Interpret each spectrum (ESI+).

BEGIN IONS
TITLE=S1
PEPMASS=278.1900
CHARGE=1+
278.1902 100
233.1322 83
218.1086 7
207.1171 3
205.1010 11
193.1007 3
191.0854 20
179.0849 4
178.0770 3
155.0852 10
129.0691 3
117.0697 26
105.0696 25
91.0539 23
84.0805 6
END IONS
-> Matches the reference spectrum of Amitriptyline. Formula C20H23N, ion [M+H]+, structure CN(C)CCC=C1c2ccccc2CCc2ccccc21. Compound class: Benzenoids > Dibenzocycloheptenes. Observed at 10.5 min.
Fragment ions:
278.1902: C20H24N+ precursor
233.1322: C18H17+
207.1171: C16H15+
205.1010: C16H13+
193.1007: C15H13+
191.0854: C15H11+
179.0849: C14H11+
155.0852: C12H11+
129.0691: C10H9+
117.0697: C9H9+
105.0696: C8H9+
91.0539: C7H7+ benzyl/tropylium
84.0805: C5H10N+

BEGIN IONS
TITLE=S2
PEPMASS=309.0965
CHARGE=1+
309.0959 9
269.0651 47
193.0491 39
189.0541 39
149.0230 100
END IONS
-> Ion formula C15H17O7+; adduct and structure open. (p = 0.99). Observed at 10.6 min.
Fragment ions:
309.0959: C15H17O7+ precursor
269.0651: C12H13O7+
193.0491: C10H9O4+
189.0541: C11H9O3+
149.0230: C8H5O3+

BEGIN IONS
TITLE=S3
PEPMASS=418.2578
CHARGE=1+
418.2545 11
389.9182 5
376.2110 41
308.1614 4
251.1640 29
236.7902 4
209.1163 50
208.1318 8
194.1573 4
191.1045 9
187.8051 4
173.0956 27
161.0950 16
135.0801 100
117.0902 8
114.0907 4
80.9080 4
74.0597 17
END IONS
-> C24H36NO5+; most likely C24H35NO5 as [M+H]+. No structure assigned. Class: Benzene and substituted derivatives. (p = 0.99). Observed at 10.6 min.
Fragment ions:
418.2545: C24H36NO5+ precursor
376.2110: C21H30NO5+
251.1640: C15H23O3+
209.1163: C12H17O3+
208.1318: C12H18NO2+
173.0956: C12H13O+
161.0950: C11H13O+
135.0801: C9H11O+
117.0902: C6H13O2+
114.0907: C6H12NO+
74.0597: C3H8NO+
Structure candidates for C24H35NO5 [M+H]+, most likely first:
CC(C)OCC(O)COc1ccc(C(C)(C)c2ccc(OCC(O)CN)cc2)cc1 (in silico): 14%
other: 86%

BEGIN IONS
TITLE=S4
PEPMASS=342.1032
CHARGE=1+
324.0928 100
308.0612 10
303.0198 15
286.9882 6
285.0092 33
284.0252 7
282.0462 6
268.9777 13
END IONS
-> No annotation. Observed at 10.8 min.

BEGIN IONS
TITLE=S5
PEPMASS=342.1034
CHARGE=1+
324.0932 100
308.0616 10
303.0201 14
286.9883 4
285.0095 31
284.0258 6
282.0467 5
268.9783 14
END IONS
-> Not annotated. Observed at 10.8 min.

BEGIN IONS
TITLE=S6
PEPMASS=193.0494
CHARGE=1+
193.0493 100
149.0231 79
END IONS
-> Ion formula C10H9O4+; adduct and structure open. (p = 0.98). Observed at 10.8 min.
Fragment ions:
193.0493: C10H9O4+ precursor
149.0231: C8H5O3+
Structure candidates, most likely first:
4-[(2-hydroxyethoxy)carbonyl]benzoic acid, O=C(O)c1ccc(C(=O)OCCO)cc1 as [M+H-H2O]+: 14%
3,4-dihydro-2,5-benzodioxocine-1,6-dione, O=C1OCCOC(=O)c2ccccc21 as [M+H]+: 9%
3,6-dioxabicyclo[6.3.1]dodeca-1(12),8,10-triene-2,7-dione, O=C1OCCOC(=O)c2cccc1c2 as [M+H]+: 7%
3,6-dioxabicyclo[6.2.2]dodeca-1(10),8,11-triene-2,7-dione, O=C1OCCOC(=O)c2ccc1cc2 as [M+H]+: 5%
other: 65%

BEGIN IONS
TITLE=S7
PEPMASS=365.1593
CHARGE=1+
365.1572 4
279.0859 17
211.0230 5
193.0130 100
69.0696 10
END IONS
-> Tentative composition C19H25O7+. (p = 0.83). Observed at 11.0 min.
Fragment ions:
365.1572: C19H25O7+ precursor
279.0859: C14H15O6+
211.0230: C9H7O6+
193.0130: C9H5O5+
69.0696: C5H9+

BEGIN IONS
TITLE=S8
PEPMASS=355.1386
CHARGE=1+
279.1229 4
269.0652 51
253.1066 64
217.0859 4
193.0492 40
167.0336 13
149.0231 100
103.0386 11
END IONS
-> C17H23O8+; most likely C17H22O8 as [M+H]+. No structure assigned. Class: Benzene and substituted derivatives. (p = 0.89). Observed at 11.1 min.
Fragment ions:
279.1229: C15H19O5+
269.0652: C12H13O7+
253.1066: C13H17O5+
217.0859: C13H13O3+
193.0492: C10H9O4+
167.0336: C8H7O4+
149.0231: C8H5O3+
103.0386: C4H7O3+

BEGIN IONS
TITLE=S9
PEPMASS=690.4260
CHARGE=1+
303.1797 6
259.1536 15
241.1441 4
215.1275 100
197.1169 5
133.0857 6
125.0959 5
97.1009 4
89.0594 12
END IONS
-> C31H64NO15+; most likely C31H60O15 as [M+NH4]+. No structure assigned. (p = 0.98). Observed at 11.5 min.
Fragment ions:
303.1797: C15H27O6+
259.1536: C13H23O5+
215.1275: C11H19O4+
197.1169: C11H17O3+
133.0857: C6H13O3+
125.0959: C8H13O+
89.0594: C4H9O2+
Structure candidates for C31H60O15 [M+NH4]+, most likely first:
O=C(O)CCCCCCCC(=O)OCCOCCOCCOCCOCCOCCOCCOCCOCCOCCOCCO (in silico): 20%
other: 80%

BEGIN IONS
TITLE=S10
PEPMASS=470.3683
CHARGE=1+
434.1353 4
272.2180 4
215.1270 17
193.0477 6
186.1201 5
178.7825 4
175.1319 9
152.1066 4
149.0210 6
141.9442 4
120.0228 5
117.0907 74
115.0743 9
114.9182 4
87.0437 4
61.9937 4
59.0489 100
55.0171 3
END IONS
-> C23H52NO8+; most likely C23H48O8 as [M+NH4]+. No structure assigned. Class: Organooxygen compounds. (p = 0.93). Observed at 11.5 min.
Fragment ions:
215.1270: C11H19O4+
175.1319: C9H19O3+
152.1066: C9H14NO+
117.0907: C6H13O2+
115.0743: C6H11O2+
87.0437: C4H7O2+
59.0489: C3H7O+
Structure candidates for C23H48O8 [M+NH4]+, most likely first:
CCOCC(C)OCC(C)OCC(C)OCC(C)OCC(C)OCC(C)OCC(C)O: 19%
CCOC(C)COC(C)COC(C)COC(C)COC(C)COC(C)COC(C)CO: 18%
other: 63%

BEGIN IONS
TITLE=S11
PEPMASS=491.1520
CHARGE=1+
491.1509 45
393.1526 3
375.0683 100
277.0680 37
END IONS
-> C22H28NaO11+; most likely C22H28O11 as [M+Na]+. No structure assigned. (p = 0.97). Observed at 11.5 min.
Fragment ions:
491.1509: C22H28NaO11+ precursor
375.0683: C16H16NaO9+
277.0680: C12H14NaO6+

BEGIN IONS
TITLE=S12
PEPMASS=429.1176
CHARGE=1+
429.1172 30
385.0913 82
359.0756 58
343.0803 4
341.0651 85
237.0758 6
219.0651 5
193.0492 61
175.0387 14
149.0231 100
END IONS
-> Ion formula C22H21O9+; adduct and structure open. Class: Carboxylic acids and derivatives. (p = 0.99). Observed at 11.6 min.
Fragment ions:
429.1172: C22H21O9+ precursor
385.0913: C20H17O8+
359.0756: C18H15O8+
343.0803: C18H15O7+
341.0651: C18H13O7+
237.0758: C12H13O5+
219.0651: C12H11O4+
193.0492: C10H9O4+
175.0387: C10H7O3+
149.0231: C8H5O3+

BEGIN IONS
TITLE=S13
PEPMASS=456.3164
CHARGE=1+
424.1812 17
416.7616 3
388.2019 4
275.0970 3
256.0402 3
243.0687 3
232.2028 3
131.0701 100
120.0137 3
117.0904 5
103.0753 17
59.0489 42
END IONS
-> C21H46NO9+; most likely C21H42O9 as [M+NH4]+. No structure assigned. (p = 0.94). Observed at 11.8 min.
Fragment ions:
131.0701: C6H11O3+
117.0904: C6H13O2+
103.0753: C5H11O2+
59.0489: C3H7O+
Structure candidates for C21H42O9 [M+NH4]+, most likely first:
CC(O)COC(C)COC(C)COC(C)COC(C)COC(C)COC(C)C(=O)O (in silico): 14%
CC(O)COC(C)COC(C)COC(C)COC(C)COC(C)COCCC(=O)O: 5%
other: 81%

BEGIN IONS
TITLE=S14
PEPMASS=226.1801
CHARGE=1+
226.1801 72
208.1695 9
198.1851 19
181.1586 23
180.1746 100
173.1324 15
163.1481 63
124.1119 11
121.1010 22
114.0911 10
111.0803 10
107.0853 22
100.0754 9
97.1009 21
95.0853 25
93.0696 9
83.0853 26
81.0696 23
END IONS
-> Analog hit: Brassylic acid | O=C(O)CCCCCCCCCCCC(=O)O | [M+H-H2O]+ | delta -0.9840 | +HN -O. Ion formula C13H24NO2+. The link is tentative. Observed at 11.8 min.
Fragment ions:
226.1801: C13H24NO2+ precursor
208.1695: C13H22NO+
181.1586: C12H21O+
180.1746: C12H22N+
173.1324: C13H17+
163.1481: C12H19+
124.1119: C8H14N+
121.1010: C9H13+
114.0911: C6H12NO+
111.0803: C7H11O+
107.0853: C8H11+
100.0754: C5H10NO+
97.1009: C7H13+
95.0853: C7H11+
93.0696: C7H9+
83.0853: C6H11+
81.0696: C6H9+

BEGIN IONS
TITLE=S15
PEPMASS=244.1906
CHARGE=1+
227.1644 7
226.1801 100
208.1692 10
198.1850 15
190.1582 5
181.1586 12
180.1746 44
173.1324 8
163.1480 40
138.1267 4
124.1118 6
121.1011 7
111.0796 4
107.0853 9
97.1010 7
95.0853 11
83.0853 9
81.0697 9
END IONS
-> C13H26NO3+; most likely C13H25NO3 as [M+H]+. No structure assigned. Class: Fatty Acyls. (p = 0.98). Observed at 11.8 min.
Fragment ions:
227.1644: C13H23O3+
226.1801: C13H24NO2+
208.1692: C13H22NO+
198.1850: C12H24NO+
190.1582: C13H20N+
181.1586: C12H21O+
180.1746: C12H22N+
173.1324: C13H17+
163.1480: C12H19+
138.1267: C9H16N+
124.1118: C8H14N+
121.1011: C9H13+
111.0796: C7H11O+
107.0853: C8H11+
97.1010: C7H13+
95.0853: C7H11+
83.0853: C6H11+
81.0697: C6H9+
Structure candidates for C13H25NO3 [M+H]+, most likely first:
13-amino-13-oxotridecanoic acid, NC(=O)CCCCCCCCCCCC(=O)O (in silico): 21%
other: 79%

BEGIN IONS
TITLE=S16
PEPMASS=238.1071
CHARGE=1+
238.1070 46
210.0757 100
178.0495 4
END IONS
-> Ion formula C12H16NO4+; adduct and structure open. (p = 1.00). Observed at 12.0 min.
Fragment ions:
238.1070: C12H16NO4+ precursor
210.0757: C10H12NO4+
Structure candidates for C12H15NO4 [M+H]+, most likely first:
5-O-ethyl 3-O-methyl 2,6-dimethylpyridine-3,5-dicarboxylate, CCOC(=O)c1cc(C(=O)OC)c(C)nc1C: 21%
other: 79%

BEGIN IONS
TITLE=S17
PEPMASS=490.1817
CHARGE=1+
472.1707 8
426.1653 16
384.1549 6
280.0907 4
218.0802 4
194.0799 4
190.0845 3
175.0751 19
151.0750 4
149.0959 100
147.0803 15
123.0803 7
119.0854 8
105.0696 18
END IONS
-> C22H23F3N7O3+ fits the precursor and fragments; [M+H]+ of C22H22F3N7O3. Structure not assigned. Observed at 12.2 min.
Fragment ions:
472.1707: C22H21F3N7O2+
426.1653: C21H19F3N7+
384.1549: C21H18N7O+
119.0854: C9H11+
105.0696: C8H9+

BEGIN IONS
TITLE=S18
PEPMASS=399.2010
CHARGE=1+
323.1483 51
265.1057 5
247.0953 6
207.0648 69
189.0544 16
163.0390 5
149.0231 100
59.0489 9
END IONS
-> C20H31O8+; most likely C20H30O8 as [M+H]+. No structure assigned. Class: Benzene and substituted derivatives. (p = 0.93). Observed at 12.3 min.
Fragment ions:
323.1483: C17H23O6+
265.1057: C14H17O5+
207.0648: C11H11O4+
189.0544: C11H9O3+
163.0390: C9H7O3+
149.0231: C8H5O3+
59.0489: C3H7O+
Structure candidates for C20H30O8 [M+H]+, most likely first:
bis[2-(2-hydroxypropoxy)propyl] benzene-1,4-dicarboxylate, CC(O)COC(C)COC(=O)c1ccc(C(=O)OCC(C)OCC(C)O)cc1: 21%
CC(O)COCC(C)OC(=O)c1ccc(C(=O)OC(C)COCC(C)O)cc1: 8%
bis[3-(3-hydroxypropoxy)propyl] benzene-1,4-dicarboxylate, O=C(OCCCOCCCO)c1ccc(C(=O)OCCCOCCCO)cc1: 6%
bis[3-(3-hydroxypropoxy)propyl] benzene-1,3-dicarboxylate, O=C(OCCCOCCCO)c1cccc(C(=O)OCCCOCCCO)c1: 5%
other: 60%

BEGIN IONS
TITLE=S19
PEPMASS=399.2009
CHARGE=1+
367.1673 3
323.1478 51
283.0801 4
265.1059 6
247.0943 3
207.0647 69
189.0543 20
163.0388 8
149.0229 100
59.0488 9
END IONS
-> C20H31O8+; most likely C20H30O8 as [M+H]+. No structure assigned. Class: Benzene and substituted derivatives. (p = 0.93). Observed at 12.3 min.
Fragment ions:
323.1478: C17H23O6+
265.1059: C14H17O5+
207.0647: C11H11O4+
189.0543: C11H9O3+
163.0388: C9H7O3+
149.0229: C8H5O3+
59.0488: C3H7O+
Structure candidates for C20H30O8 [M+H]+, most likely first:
bis[2-(2-hydroxypropoxy)propyl] benzene-1,4-dicarboxylate, CC(O)COC(C)COC(=O)c1ccc(C(=O)OCC(C)OCC(C)O)cc1: 21%
CC(O)COCC(C)OC(=O)c1ccc(C(=O)OC(C)COCC(C)O)cc1: 8%
bis[3-(3-hydroxypropoxy)propyl] benzene-1,4-dicarboxylate, O=C(OCCCOCCCO)c1ccc(C(=O)OCCCOCCCO)cc1: 6%
bis[3-(3-hydroxypropoxy)propyl] benzene-1,3-dicarboxylate, O=C(OCCCOCCCO)c1cccc(C(=O)OCCCOCCCO)c1: 5%
other: 60%

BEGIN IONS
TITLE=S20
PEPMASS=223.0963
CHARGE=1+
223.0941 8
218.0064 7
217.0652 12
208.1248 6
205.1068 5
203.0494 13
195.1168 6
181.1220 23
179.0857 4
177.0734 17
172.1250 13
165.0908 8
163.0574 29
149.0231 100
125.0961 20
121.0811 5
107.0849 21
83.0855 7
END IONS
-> C12H15O4+; most likely C12H14O4 as [M+H]+. No structure assigned. (p = 0.90). Observed at 12.4 min.
Fragment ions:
223.0941: C12H15O4+ precursor
165.0908: C10H13O2+
149.0231: C8H5O3+
125.0961: C8H13O+
107.0849: C8H11+
83.0855: C6H11+
Structure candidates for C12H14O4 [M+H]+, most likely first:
Diethyl phthalate, CCOC(=O)c1ccccc1C(=O)OCC: 35%
Monobutyl phthalate, CCCCOC(=O)c1ccccc1C(=O)O: 17%
other: 48%

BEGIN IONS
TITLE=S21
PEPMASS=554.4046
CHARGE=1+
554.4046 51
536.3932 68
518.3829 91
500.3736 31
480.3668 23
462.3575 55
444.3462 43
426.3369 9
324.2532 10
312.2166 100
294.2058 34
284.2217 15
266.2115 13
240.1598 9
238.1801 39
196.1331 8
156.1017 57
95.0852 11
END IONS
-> C31H56NO7+; most likely C31H55NO7 as [M+H]+. No structure assigned. (p = 0.70). Observed at 12.4 min.
Fragment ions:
554.4046: C31H56NO7+ precursor
536.3932: C31H54NO6+
518.3829: C31H52NO5+
500.3736: C31H50NO4+
480.3668: C28H50NO5+
462.3575: C28H48NO4+
444.3462: C28H46NO3+
426.3369: C28H44NO2+
324.2532: C19H34NO3+
312.2166: C17H30NO4+
294.2058: C17H28NO3+
284.2217: C16H30NO3+
266.2115: C16H28NO2+
238.1801: C14H24NO2+
196.1331: C11H18NO2+
156.1017: C8H14NO2+
95.0852: C7H11+

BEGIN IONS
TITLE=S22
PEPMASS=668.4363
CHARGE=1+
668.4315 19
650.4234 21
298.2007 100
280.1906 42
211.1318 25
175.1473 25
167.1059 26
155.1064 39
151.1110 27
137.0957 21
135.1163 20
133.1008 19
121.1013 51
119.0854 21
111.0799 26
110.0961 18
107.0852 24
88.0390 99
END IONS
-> Tentative composition C36H62NO10+. (p = 0.85). Observed at 12.4 min.
Fragment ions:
668.4315: C36H62NO10+ precursor
650.4234: C36H60NO9+
298.2007: C16H28NO4+
280.1906: C16H26NO3+
211.1318: C12H19O3+
175.1473: C13H19+
167.1059: C10H15O2+
155.1064: C9H15O2+
151.1110: C10H15O+
137.0957: C9H13O+
135.1163: C10H15+
133.1008: C10H13+
121.1013: C9H13+
119.0854: C9H11+
111.0799: C7H11O+
110.0961: C7H12N+
107.0852: C8H11+
88.0390: C3H6NO2+

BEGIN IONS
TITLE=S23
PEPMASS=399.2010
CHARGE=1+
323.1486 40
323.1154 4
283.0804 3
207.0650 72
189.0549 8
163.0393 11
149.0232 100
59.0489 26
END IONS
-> C20H31O8+; most likely C20H30O8 as [M+H]+. No structure assigned. Class: Benzene and substituted derivatives. (p = 0.94). Observed at 12.5 min.
Fragment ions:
323.1486: C17H23O6+
207.0650: C11H11O4+
189.0549: C11H9O3+
163.0393: C9H7O3+
149.0232: C8H5O3+
59.0489: C3H7O+
Structure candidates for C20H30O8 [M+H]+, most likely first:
bis[2-(2-hydroxypropoxy)propyl] benzene-1,4-dicarboxylate, CC(O)COC(C)COC(=O)c1ccc(C(=O)OCC(C)OCC(C)O)cc1: 21%
CC(O)COCC(C)OC(=O)c1ccc(C(=O)OC(C)COCC(C)O)cc1: 8%
bis[3-(3-hydroxypropoxy)propyl] benzene-1,4-dicarboxylate, O=C(OCCCOCCCO)c1ccc(C(=O)OCCCOCCCO)cc1: 6%
bis[3-(3-hydroxypropoxy)propyl] benzene-1,3-dicarboxylate, O=C(OCCCOCCCO)c1cccc(C(=O)OCCCOCCCO)c1: 5%
other: 60%

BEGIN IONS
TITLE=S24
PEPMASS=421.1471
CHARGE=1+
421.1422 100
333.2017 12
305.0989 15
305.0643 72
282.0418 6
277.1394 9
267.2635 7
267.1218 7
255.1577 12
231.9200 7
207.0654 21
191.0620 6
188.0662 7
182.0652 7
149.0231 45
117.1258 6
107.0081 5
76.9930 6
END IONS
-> No confident match or formula. Observed at 12.5 min.

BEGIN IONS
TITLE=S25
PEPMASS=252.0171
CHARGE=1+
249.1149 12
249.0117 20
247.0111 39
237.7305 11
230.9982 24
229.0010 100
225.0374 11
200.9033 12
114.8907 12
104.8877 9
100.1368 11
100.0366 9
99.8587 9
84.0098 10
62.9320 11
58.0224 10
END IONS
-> Unassigned. Observed at 12.9 min.

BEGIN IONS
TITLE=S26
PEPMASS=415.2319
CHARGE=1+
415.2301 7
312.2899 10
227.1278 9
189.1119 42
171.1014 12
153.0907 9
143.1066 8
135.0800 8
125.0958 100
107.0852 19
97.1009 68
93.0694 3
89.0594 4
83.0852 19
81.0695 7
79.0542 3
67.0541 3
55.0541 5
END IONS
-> Ion formula C21H35O8+; adduct and structure open. (p = 0.94). Observed at 12.9 min.
Fragment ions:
415.2301: C21H35O8+ precursor
227.1278: C12H19O4+
189.1119: C9H17O4+
171.1014: C9H15O3+
153.0907: C9H13O2+
143.1066: C8H15O2+
135.0800: C9H11O+
125.0958: C8H13O+
107.0852: C8H11+
97.1009: C7H13+
89.0594: C4H9O2+
83.0852: C6H11+
81.0695: C6H9+
55.0541: C4H7+

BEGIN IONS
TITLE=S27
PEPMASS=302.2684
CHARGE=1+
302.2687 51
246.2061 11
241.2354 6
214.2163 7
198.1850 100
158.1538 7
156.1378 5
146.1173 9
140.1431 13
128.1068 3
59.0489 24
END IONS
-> Ion formula C17H36NO3+; adduct and structure open. (p = 0.93). Observed at 13.0 min.
Fragment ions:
302.2687: C17H36NO3+ precursor
246.2061: C13H28NO3+
214.2163: C13H28NO+
198.1850: C12H24NO+
158.1538: C9H20NO+
156.1378: C9H18NO+
146.1173: C7H16NO2+
140.1431: C9H18N+
59.0489: C3H7O+

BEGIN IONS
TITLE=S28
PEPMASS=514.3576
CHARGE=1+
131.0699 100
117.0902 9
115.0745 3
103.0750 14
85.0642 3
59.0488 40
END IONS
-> C24H52NO10+; most likely C24H48O10 as [M+NH4]+. No structure assigned. (p = 0.97). Observed at 13.0 min.
Fragment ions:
131.0699: C6H11O3+
117.0902: C6H13O2+
103.0750: C5H11O2+
59.0488: C3H7O+
Structure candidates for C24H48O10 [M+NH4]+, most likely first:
CC(O)COC(C)COC(C)COC(C)COC(C)COC(C)COC(C)COC(C)C(=O)O (in silico): 16%
CC(O)COC(C)COC(C)COC(C)C(=O)OC(C)COC(C)COC(C)COC(C)CO: 8%
CC(O)COC(C)COC(C)COC(C)COC(C)COC(C)COC(C)COCCC(=O)O: 4%
other: 72%

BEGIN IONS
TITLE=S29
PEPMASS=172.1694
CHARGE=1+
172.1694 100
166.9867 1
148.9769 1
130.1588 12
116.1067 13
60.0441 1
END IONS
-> C10H22NO+; most likely C10H21NO as [M+H]+. No structure assigned. Class: Carboxylic acids and derivatives. (p = 0.98). Observed at 13.1 min.
Fragment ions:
172.1694: C10H22NO+ precursor
130.1588: C8H20N+
116.1067: C6H14NO+
60.0441: C2H6NO+
Structure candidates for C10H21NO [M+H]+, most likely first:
N,N-Dibutylacetamide, CCCCN(CCCC)C(C)=O: 17%
other: 83%

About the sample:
Source given for the study: environmental samples
Mass spectrometer: Q Exactive
Preparation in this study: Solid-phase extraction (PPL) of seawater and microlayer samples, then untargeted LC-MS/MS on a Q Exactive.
Extract: solid-phase extraction (PPL)
Material: sea surface microlayer
Setting: seaspray mesocosm
Project: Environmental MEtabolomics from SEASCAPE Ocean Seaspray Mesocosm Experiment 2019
